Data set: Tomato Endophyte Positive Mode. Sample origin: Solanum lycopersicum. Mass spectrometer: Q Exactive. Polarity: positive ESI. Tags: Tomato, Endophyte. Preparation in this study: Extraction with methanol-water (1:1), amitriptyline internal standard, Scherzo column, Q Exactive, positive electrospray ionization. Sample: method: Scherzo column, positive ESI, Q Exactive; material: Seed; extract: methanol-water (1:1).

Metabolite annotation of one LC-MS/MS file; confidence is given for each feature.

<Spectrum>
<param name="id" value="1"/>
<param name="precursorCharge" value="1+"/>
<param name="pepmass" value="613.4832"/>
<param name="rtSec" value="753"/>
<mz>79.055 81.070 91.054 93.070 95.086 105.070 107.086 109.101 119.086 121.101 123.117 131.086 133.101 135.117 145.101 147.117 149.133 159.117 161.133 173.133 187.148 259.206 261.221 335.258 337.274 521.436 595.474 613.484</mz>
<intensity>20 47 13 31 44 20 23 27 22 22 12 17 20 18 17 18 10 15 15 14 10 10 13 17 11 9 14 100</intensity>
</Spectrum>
Likely formula C39H64O5 ([M+H]+, ion C39H65O5+). Likely class: Glycerolipids. (p = 0.95).
Fragment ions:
  79.055 C6H7+
  81.070 C6H9+
  91.054 C7H7+
  93.070 C7H9+
  95.086 C7H11+
  105.070 C8H9+
  107.086 C8H11+
  109.101 C8H13+
  119.086 C9H11+
  121.101 C9H13+
  123.117 C9H15+
  131.086 C10H11+
  133.101 C10H13+
  135.117 C10H15+
  145.101 C11H13+
  147.117 C11H15+
  149.133 C11H17+
  159.117 C12H15+
  161.133 C12H17+
  173.133 C13H17+
  187.148 C14H19+
  259.206 C18H27O+
  261.221 C18H29O+
  335.258 C21H35O3+
  337.274 C21H37O3+
  521.436 C36H57O2+
  595.474 C39H63O4+
  613.484 C39H65O5+ (precursor)

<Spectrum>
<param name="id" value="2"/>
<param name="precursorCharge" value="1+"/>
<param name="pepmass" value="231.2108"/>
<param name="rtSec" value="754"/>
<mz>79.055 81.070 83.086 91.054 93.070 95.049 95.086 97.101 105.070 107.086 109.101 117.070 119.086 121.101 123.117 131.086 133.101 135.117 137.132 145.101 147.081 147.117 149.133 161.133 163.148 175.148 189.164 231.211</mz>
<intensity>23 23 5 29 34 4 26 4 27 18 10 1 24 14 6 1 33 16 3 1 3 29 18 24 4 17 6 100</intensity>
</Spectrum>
Composition C17H27+; not identified further. (p = 1.00).
Fragment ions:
  79.055 C6H7+
  81.070 C6H9+
  83.086 C6H11+
  91.054 C7H7+
  93.070 C7H9+
  95.086 C7H11+
  97.101 C7H13+
  105.070 C8H9+
  107.086 C8H11+
  109.101 C8H13+
  119.086 C9H11+
  121.101 C9H13+
  123.117 C9H15+
  133.101 C10H13+
  135.117 C10H15+
  137.132 C10H17+
  147.117 C11H15+
  149.133 C11H17+
  161.133 C12H17+
  163.148 C12H19+
  175.148 C13H19+
  189.164 C14H21+
  231.211 C17H27+ (precursor)

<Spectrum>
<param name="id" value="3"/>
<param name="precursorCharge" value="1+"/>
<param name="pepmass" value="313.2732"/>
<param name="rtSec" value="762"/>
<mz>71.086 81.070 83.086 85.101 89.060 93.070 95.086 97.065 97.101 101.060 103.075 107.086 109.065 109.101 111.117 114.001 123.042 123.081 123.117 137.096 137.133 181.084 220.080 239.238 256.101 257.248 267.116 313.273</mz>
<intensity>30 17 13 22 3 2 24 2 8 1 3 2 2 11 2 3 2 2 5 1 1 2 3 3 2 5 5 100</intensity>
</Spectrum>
Composition C19H37O3+; not identified further. Likely class: Glycerolipids. (p = 1.00).
Fragment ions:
  71.086 C5H11+
  81.070 C6H9+
  83.086 C6H11+
  85.101 C6H13+
  93.070 C7H9+
  95.086 C7H11+
  97.065 C6H9O+
  97.101 C7H13+
  103.075 C5H11O2+
  107.086 C8H11+
  109.065 C7H9O+
  109.101 C8H13+
  111.117 C8H15+
  123.081 C8H11O+
  123.117 C9H15+
  239.238 C16H31O+
  257.248 C16H33O2+
  313.273 C19H37O3+ (precursor)

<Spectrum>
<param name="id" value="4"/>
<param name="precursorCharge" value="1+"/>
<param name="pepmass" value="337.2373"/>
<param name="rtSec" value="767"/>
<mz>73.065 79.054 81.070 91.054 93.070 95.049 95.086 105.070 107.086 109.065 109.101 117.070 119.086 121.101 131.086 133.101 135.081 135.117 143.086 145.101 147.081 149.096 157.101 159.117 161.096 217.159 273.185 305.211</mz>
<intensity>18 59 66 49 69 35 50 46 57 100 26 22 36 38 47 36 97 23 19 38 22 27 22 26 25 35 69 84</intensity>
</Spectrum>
Likely formula C20H32O4 ([M+H]+, ion C20H33O4+). (p = 0.77).
Fragment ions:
  73.065 C4H9O+
  79.054 C6H7+
  81.070 C6H9+
  91.054 C7H7+
  93.070 C7H9+
  95.049 C6H7O+
  95.086 C7H11+
  105.070 C8H9+
  107.086 C8H11+
  109.065 C7H9O+
  109.101 C8H13+
  117.070 C9H9+
  119.086 C9H11+
  121.101 C9H13+
  131.086 C10H11+
  133.101 C10H13+
  135.081 C9H11O+
  135.117 C10H15+
  143.086 C11H11+
  145.101 C11H13+
  147.081 C10H11O+
  149.096 C10H13O+
  157.101 C12H13+
  159.117 C12H15+
  161.096 C11H13O+
  217.159 C15H21O+
  273.185 C18H25O2+
  305.211 C19H29O3+

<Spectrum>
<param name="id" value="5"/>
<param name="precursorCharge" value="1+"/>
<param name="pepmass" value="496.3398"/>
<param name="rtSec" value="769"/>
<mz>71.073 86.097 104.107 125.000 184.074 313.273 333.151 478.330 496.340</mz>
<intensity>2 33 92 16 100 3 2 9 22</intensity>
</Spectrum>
Lipid: LPC 16:0 (C24H50NO7P, [M+H]+). The spectrum gives chain length, not branching or attachment site.
Fragment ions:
  86.097 C5H12N+
  104.107 C5H14NO+
  125.000 C2H6O4P+
  184.074 C5H15NO4P+
  478.330 C24H49NO6P+
  496.340 C24H51NO7P+ (precursor)

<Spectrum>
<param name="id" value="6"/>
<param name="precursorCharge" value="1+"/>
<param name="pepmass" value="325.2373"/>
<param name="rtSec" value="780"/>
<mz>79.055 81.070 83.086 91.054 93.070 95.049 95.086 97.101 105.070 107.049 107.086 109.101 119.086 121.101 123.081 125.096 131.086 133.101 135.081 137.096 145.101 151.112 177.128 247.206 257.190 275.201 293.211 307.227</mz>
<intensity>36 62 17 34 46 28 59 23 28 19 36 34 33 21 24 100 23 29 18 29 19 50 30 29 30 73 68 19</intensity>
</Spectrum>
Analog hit: FA 18:2;O3 | [M+H-H2O]+ | delta +14.0157 | +CH2. (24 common, 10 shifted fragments) Ion formula C19H33O4+. The link is tentative.
Fragment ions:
  79.055 C6H7+
  81.070 C6H9+
  83.086 C6H11+
  91.054 C7H7+
  93.070 C7H9+
  95.049 C6H7O+
  95.086 C7H11+
  97.101 C7H13+
  105.070 C8H9+
  107.086 C8H11+
  109.101 C8H13+
  119.086 C9H11+
  121.101 C9H13+
  123.081 C8H11O+
  125.096 C8H13O+
  131.086 C10H11+
  133.101 C10H13+
  135.081 C9H11O+
  137.096 C9H13O+
  145.101 C11H13+
  151.112 C10H15O+
  177.128 C12H17O+
  257.190 C18H25O+
  275.201 C18H27O2+
  293.211 C18H29O3+
  307.227 C19H31O3+

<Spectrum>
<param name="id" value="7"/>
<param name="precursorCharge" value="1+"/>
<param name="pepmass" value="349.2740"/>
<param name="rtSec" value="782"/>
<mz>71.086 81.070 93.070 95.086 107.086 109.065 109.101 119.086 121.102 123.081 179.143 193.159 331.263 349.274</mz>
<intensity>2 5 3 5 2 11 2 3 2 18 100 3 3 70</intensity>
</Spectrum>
Composition C22H37O3+; not identified further. (p = 1.00).
Fragment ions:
  81.070 C6H9+
  95.086 C7H11+
  109.065 C7H9O+
  123.081 C8H11O+
  179.143 C12H19O+
  349.274 C22H37O3+ (precursor)

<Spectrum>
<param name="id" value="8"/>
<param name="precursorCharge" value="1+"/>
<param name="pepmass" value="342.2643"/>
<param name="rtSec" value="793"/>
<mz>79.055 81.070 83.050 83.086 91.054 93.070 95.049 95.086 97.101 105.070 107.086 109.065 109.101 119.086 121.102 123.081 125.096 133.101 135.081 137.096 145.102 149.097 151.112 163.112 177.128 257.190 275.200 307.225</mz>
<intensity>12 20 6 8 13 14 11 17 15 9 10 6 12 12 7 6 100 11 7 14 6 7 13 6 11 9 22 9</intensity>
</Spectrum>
Likely formula C19H32O4 ([M+NH4]+, ion C19H36NO4+). Likely class: Fatty Acyls. (p = 0.99).
Fragment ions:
  79.055 C6H7+
  81.070 C6H9+
  83.050 C5H7O+
  83.086 C6H11+
  91.054 C7H7+
  93.070 C7H9+
  95.049 C6H7O+
  95.086 C7H11+
  97.101 C7H13+
  105.070 C8H9+
  107.086 C8H11+
  109.065 C7H9O+
  109.101 C8H13+
  119.086 C9H11+
  121.102 C9H13+
  123.081 C8H11O+
  125.096 C8H13O+
  133.101 C10H13+
  135.081 C9H11O+
  137.096 C9H13O+
  145.102 C11H13+
  149.097 C10H13O+
  151.112 C10H15O+
  163.112 C11H15O+
  177.128 C12H17O+
  257.190 C18H25O+
  275.200 C18H27O2+

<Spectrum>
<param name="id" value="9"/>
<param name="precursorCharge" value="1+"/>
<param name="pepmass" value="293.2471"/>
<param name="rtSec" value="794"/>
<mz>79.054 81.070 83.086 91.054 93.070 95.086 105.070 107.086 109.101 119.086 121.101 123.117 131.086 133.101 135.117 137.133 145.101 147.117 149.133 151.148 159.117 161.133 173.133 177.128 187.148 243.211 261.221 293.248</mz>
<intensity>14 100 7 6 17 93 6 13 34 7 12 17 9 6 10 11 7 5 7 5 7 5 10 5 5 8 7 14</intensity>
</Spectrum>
Likely formula C19H32O2 ([M+H]+, ion C19H33O2+). (p = 0.93).
Fragment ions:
  79.054 C6H7+
  81.070 C6H9+
  83.086 C6H11+
  91.054 C7H7+
  93.070 C7H9+
  95.086 C7H11+
  105.070 C8H9+
  107.086 C8H11+
  109.101 C8H13+
  119.086 C9H11+
  121.101 C9H13+
  123.117 C9H15+
  131.086 C10H11+
  133.101 C10H13+
  135.117 C10H15+
  137.133 C10H17+
  145.101 C11H13+
  147.117 C11H15+
  149.133 C11H17+
  151.148 C11H19+
  159.117 C12H15+
  161.133 C12H17+
  177.128 C12H17O+
  243.211 C18H27+
  261.221 C18H29O+
  293.248 C19H33O2+ (precursor)

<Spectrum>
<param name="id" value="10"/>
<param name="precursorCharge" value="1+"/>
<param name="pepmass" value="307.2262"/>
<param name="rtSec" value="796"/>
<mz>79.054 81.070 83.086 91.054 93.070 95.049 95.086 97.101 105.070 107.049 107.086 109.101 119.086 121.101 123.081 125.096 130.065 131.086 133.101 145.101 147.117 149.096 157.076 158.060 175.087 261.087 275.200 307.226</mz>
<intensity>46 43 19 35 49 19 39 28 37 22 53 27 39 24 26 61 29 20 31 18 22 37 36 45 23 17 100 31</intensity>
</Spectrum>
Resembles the [M+H-2H2O]+ spectrum of FA 18:2;O3 (m/z 293.2111); the precursor differs by +CH2. (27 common, 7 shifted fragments) That gives C19H31O3+. The link is tentative.
Fragment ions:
  79.054 C6H7+
  81.070 C6H9+
  83.086 C6H11+
  91.054 C7H7+
  93.070 C7H9+
  95.049 C6H7O+
  95.086 C7H11+
  97.101 C7H13+
  105.070 C8H9+
  107.049 C7H7O+
  107.086 C8H11+
  109.101 C8H13+
  119.086 C9H11+
  121.101 C9H13+
  123.081 C8H11O+
  125.096 C8H13O+
  131.086 C10H11+
  133.101 C10H13+
  145.101 C11H13+
  147.117 C11H15+
  149.096 C10H13O+
  275.200 C18H27O2+
  307.226 C19H31O3+ (precursor)

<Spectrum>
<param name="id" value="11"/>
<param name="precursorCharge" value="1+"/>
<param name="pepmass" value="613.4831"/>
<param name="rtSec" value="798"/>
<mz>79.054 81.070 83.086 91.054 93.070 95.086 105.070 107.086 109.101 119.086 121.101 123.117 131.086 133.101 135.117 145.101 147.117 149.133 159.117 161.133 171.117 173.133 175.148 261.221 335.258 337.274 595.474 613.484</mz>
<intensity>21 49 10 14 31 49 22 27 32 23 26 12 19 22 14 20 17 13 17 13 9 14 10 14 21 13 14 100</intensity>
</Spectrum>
Likely formula C39H64O5 ([M+H]+, ion C39H65O5+). (p = 0.96).
Fragment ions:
  79.054 C6H7+
  81.070 C6H9+
  83.086 C6H11+
  91.054 C7H7+
  93.070 C7H9+
  95.086 C7H11+
  105.070 C8H9+
  107.086 C8H11+
  109.101 C8H13+
  119.086 C9H11+
  121.101 C9H13+
  123.117 C9H15+
  131.086 C10H11+
  133.101 C10H13+
  135.117 C10H15+
  145.101 C11H13+
  147.117 C11H15+
  149.133 C11H17+
  159.117 C12H15+
  161.133 C12H17+
  171.117 C13H15+
  173.133 C13H17+
  175.148 C13H19+
  261.221 C18H29O+
  335.258 C21H35O3+
  337.274 C21H37O3+
  595.474 C39H63O4+
  613.484 C39H65O5+ (precursor)

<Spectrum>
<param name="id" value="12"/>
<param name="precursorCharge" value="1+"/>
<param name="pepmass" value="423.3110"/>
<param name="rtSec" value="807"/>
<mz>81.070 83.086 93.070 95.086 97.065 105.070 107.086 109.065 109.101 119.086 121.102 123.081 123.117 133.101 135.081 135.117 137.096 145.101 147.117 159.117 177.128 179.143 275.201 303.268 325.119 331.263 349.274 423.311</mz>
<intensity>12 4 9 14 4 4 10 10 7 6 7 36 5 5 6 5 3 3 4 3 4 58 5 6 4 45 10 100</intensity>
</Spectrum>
Composition C25H43O5+; not identified further. (p = 0.97).
Fragment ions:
  81.070 C6H9+
  83.086 C6H11+
  93.070 C7H9+
  95.086 C7H11+
  97.065 C6H9O+
  105.070 C8H9+
  107.086 C8H11+
  109.065 C7H9O+
  109.101 C8H13+
  119.086 C9H11+
  121.102 C9H13+
  123.081 C8H11O+
  123.117 C9H15+
  133.101 C10H13+
  135.081 C9H11O+
  135.117 C10H15+
  137.096 C9H13O+
  145.101 C11H13+
  147.117 C11H15+
  159.117 C12H15+
  177.128 C12H17O+
  179.143 C12H19O+
  275.201 C18H27O2+
  303.268 C21H35O+
  331.263 C22H35O2+
  349.274 C22H37O3+
  423.311 C25H43O5+ (precursor)
